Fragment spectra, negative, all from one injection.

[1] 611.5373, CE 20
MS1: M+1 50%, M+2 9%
117.033 4 C8H5O- / 118.043 3 / 145.028 13 C9H5O2- / 163.036 1 / 330.174 1 /
361.701 1 / 462.698 1 / 561.845 1 / 577.121 1 / 583.496 1 /
598.490 1 / 611.535 100 C41H71O3- (precursor)
Assignment: Likely formula C41H72O3 ([M-H]-, ion C41H71O3-). Class: Cinnamic acids and derivatives. RT 7.6 min.
Chance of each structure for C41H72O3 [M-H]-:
0.44 Randilongin, CCCCCCCCCCCCCCCCCCCCCCCCCCCCCCCCOC(=O)C=Cc1ccc(O)cc1
0.56 other

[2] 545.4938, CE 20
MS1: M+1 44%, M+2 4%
501.171 3 / 501.503 100 C35H65O- / 502.450 2 / 502.510 31 / 503.488 27 C34H63O2- /
504.480 4 / 545.496 45 C36H65O3- (precursor)
Assignment: Likely formula C36H66O3 ([M-H]-, ion C36H65O3-). Class: Pyrans. RT 6.7 min.
Chance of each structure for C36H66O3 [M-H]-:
0.12 CCCCCCCCCCCCCCCCCCCCCCCCCCCCCCCc1cc(O)cc(=O)o1 (in silico)
0.88 other

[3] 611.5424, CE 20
117.036 2 C8H5O- / 118.040 3 / 119.047 2 / 145.028 6 C9H5O2- / 162.033 1 /
163.046 1 / 267.859 1 / 292.350 1 / 340.991 1 / 383.733 1 /
473.306 1 / 611.539 100 C41H71O3- (precursor)
Assignment: Likely formula C41H72O3 ([M-H]-, ion C41H71O3-). Class: Cinnamic acids and derivatives. RT 7.6 min.
Chance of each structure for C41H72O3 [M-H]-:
0.44 Randilongin, CCCCCCCCCCCCCCCCCCCCCCCCCCCCCCCCOC(=O)C=Cc1ccc(O)cc1
0.56 other

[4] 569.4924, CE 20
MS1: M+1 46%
118.040 3 / 119.052 2 C8H7O- / 145.028 14 C9H5O2- / 146.033 2 / 163.025 1 /
163.038 1 C9H7O3- / 328.205 1 / 351.721 1 / 386.294 1 / 456.335 1 /
526.501 1 / 533.680 1 / 569.495 100 C38H65O3- (precursor)
Assignment: Likely formula C38H66O3 ([M-H]-, ion C38H65O3-). Class: Cinnamic acids and derivatives. RT 6.7 min.
Chance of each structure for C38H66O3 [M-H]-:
0.16 CCCCCCCCCCCCCCCCCCCCCCCCCCCCCOC(=O)C=Cc1ccc(O)cc1 (in silico)
0.84 other

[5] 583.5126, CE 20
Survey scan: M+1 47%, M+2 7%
117.035 1 C8H5O- / 118.040 6 / 119.050 6 C8H7O- / 119.150 2 / 145.030 11 C9H5O2- /
146.034 1 / 162.031 1 / 163.043 2 / 431.439 1 / 436.720 1 /
478.498 1 / 583.506 100 C39H67O3- (precursor)
Assignment: Likely formula C39H68O3 ([M-H]-, ion C39H67O3-). Class: Cinnamic acids and derivatives. RT 6.9 min.
Chance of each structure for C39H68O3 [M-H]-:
0.46 triacontyl 3-(4-hydroxyphenyl)prop-2-enoate, CCCCCCCCCCCCCCCCCCCCCCCCCCCCCCOC(=O)C=Cc1ccc(O)cc1
0.54 other

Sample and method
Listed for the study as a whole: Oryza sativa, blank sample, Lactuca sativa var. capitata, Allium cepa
Instrument: Waters Xevo G2 Q-Tof
Sample: tissue: leaf, stem; organism: Lindera praecox
Project: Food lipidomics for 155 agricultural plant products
